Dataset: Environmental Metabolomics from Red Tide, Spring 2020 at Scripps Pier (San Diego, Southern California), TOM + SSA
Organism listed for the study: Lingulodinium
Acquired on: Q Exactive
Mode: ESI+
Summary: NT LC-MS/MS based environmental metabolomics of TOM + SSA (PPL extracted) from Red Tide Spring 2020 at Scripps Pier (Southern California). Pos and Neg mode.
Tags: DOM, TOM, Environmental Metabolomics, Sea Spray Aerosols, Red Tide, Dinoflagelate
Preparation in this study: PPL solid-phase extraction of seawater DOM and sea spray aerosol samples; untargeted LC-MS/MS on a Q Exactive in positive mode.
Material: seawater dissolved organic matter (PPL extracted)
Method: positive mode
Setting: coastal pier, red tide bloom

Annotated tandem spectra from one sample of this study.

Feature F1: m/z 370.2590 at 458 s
+++ (30-100%): 91.0547 [C7H7+] 105.0702 [C8H9+] 117.0702 [C9H9+] 129.0701 [C10H9+] 131.0856 [C10H11+] 133.1013 [C10H13+] 143.0856 [C11H11+] 157.1012 [C12H13+] 183.1168 [C14H15+] 185.0597 [C12H9O2+]
-> Ion formula C20H36NO5+; adduct and structure open. Estimated probability 1.00.

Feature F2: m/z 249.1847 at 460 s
+++ (30-100%): 95.0860 [C7H11+] 107.0859 [C8H11+] 109.1015 [C8H13+] 121.1014 [C9H13+] 137.0598 [C8H9O2+] 189.0909 189.1274 [C13H17O+ (C3H8O lost)] 217.1222 231.1379 249.1849 [C16H25O2+ precursor]
-> Ion formula C16H25O2+; adduct and structure open. Estimated probability 1.00.

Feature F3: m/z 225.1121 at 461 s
+++ (30-100%): 147.0804 [C10H11O+ (C2H6O3 lost)] 165.0910 [C10H13O2+ (C2H4O2 lost)]
++ (5-30%): 109.1015 [C8H13+] 119.0858 [C9H11+] 137.0598 [C8H9O2+ (C4H8O2 lost)] 147.1166 [C11H15+ (CH2O4 lost)] 151.0753 [C9H11O2+ (C3H6O2 lost)] 193.0860 [C11H13O3+ (CH4O lost)] 207.1379 211.0964 [C11H15O4+ (CH2 lost)]
-> Ion C12H17O4+, likely [M+H]+ of C12H16O4; structure open. Estimated probability 0.94.

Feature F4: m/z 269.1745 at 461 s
+++ (30-100%): 121.1014 [C9H13+] 131.0856 [C10H11+] 135.0806 [C9H11O+] 145.1013 [C11H13+] 159.0805 173.1326 [C13H17+ (C2H8O4 lost)] 187.0754 195.1017 [C11H15O3+ (C4H10O lost)] 219.1379 [C14H19O2+ (CH6O2 lost)] 269.1740 [C15H25O4+ precursor]
-> Ion formula C15H25O4+; adduct and structure open. Estimated probability 1.00.

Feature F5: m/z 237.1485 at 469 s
+++ (30-100%): 173.1325 [C13H17+ (CH2O2 + H2O lost)] 219.1379 [C14H19O2+ (H2O lost)]
++ (5-30%): 99.0808 [C6H11O+] 131.0856 [C10H11+] 145.1012 [C11H13+ (C3H8O3 lost)] 149.0597 [C9H9O2+ (C5H12O lost)] 163.0753 [C10H11O2+ (C4H10O lost)] 191.1437 [C13H19O+ (CH2O2 lost)] 205.1222 [C13H17O2+ (CH4O lost)] 237.1462 [C14H21O3+ precursor]
-> Ion C14H21O3+, likely [M+H]+ of C14H20O3; structure open. Estimated probability 0.97.

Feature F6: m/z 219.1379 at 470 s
+++ (30-100%): 131.0856 [C10H11+ (C4H8O2 lost)] 145.1012 [C11H13+ (C3H6O2 lost)] 173.1326 [C13H17+ (CH2O2 lost)] 219.1376 [C14H19O2+ precursor]
++ (5-30%): 105.0703 [C8H9+] 119.0858 [C9H11+] 159.0805 [C11H11O+ (C3H8O lost)] 159.1168 [C12H15+ (C2H4O2 lost)] 191.1435 [C13H19O+ (CO lost)] 201.1273 [C14H17O+ (H2O lost)]
-> Ion formula C14H19O2+; adduct and structure open. Estimated probability 1.00.

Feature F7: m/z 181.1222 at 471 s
+++ (30-100%): 181.1222 [C11H17O2+ precursor]
++ (5-30%): 95.0860 [C7H11+ (C4H6O2 lost)] 107.0858 [C8H11+ (C3H6O2 lost)] 121.1013 [C9H13+ (C2H4O2 lost)] 135.1168 [C10H15+ (CH2O2 lost)] 145.1012 [C11H13+ (2 H2O lost)] 163.1117 [C11H15O+ (H2O lost)]
+ (0-5%): 93.0703 [C7H9+ (C4H8O2 lost)] 125.0598 [C7H9O2+ (C4H8 lost)] 139.0753 [C8H11O2+ (C3H6 lost)]
-> [M+H]+, C11H16O2, CC1(C)CCCC2(C)OC(=O)C=C12, Dihydroactinidiolide [level 2] Isomers are not excluded. Class: Benzofurans.

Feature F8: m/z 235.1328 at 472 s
+++ (30-100%): 189.1274 [C13H17O+ (CH2O2 lost)] 217.1223 [C14H17O2+ (H2O lost)]
++ (5-30%): 105.0702 [C8H9+] 119.0857 [C9H11+] 133.1013 [C10H13+] 161.0961 [C11H13O+ (C3H6O2 lost)] 175.1120 [C12H15O+ (C2H4O2 lost)] 175.1481 203.1431 235.1326 [C14H19O3+ precursor]
-> Ion formula C14H19O3+; adduct and structure open. Estimated probability 1.00.

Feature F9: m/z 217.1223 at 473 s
+++ (30-100%): 189.1275 [C13H17O+ (CO lost)] 217.1222 [C14H17O2+ precursor]
++ (5-30%): 86.0970 105.0703 [C8H9+] 121.1015 [C9H13+ (C5H4O2 lost)] 143.0857 [C11H11+ (C3H6O2 lost)] 157.1013 [C12H13+ (C2H4O2 lost)] 171.1169 [C13H15+ (CH2O2 lost)] 174.1040 189.1046
-> Formula only (level 4): ion C14H17O2+; adduct uncertain. Possibly an in-source product of F8.

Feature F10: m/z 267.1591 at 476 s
+++ (30-100%): 85.0290 [C4H5O2+] 123.1171 [C9H15+] 189.1275 [C13H17O+ (C2H6O3 lost)] 207.1379 [C13H19O2+ (C2H4O2 lost)] 217.1224 [C14H17O2+ (CH6O2 lost)] 249.1486 [C15H21O3+ (H2O lost)] 267.1583 [C15H23O4+ precursor]
++ (5-30%): 161.0962 [C11H13O+] 171.1169 [C13H15+ (C2H8O4 lost)] 175.0755
-> Ion formula C15H23O4+; adduct and structure open. Estimated probability 1.00.

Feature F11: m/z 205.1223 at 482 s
+++ (30-100%): 205.1224 [C13H17O2+ precursor]
++ (5-30%): 85.0290 [C4H5O2+] 119.0858 [C9H11+ (C4H6O2 lost)] 121.1014 [C9H13+ (C4H4O2 lost)] 131.0856 [C10H11+ (C3H6O2 lost)] 145.1013 [C11H13+ (C2H4O2 lost)] 159.1170 [C12H15+ (CH2O2 lost)] 163.0392 163.1118 [C11H15O+ (C2H2O lost)] 187.1118 [C13H15O+ (H2O lost)]
-> Ion formula C13H17O2+; adduct and structure open. Estimated probability 1.00.

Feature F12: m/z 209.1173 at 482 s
+++ (30-100%): 121.1014 [C9H13+ (C3H4O3 lost)] 149.0962 [C10H13O+ (C2H4O2 lost)] 177.0910 [C11H13O2+ (CH4O lost)]
++ (5-30%): 91.0547 [C7H7+] 93.0704 [C7H9+] 105.0702 [C8H9+] 107.0859 [C8H11+] 131.0856 [C10H11+ (C2H6O3 lost)] 135.0805 [C9H11O+ (C3H6O2 lost)] 209.1169 [C12H17O3+ precursor]
-> Ion formula C12H17O3+; adduct and structure open. Estimated probability 1.00.
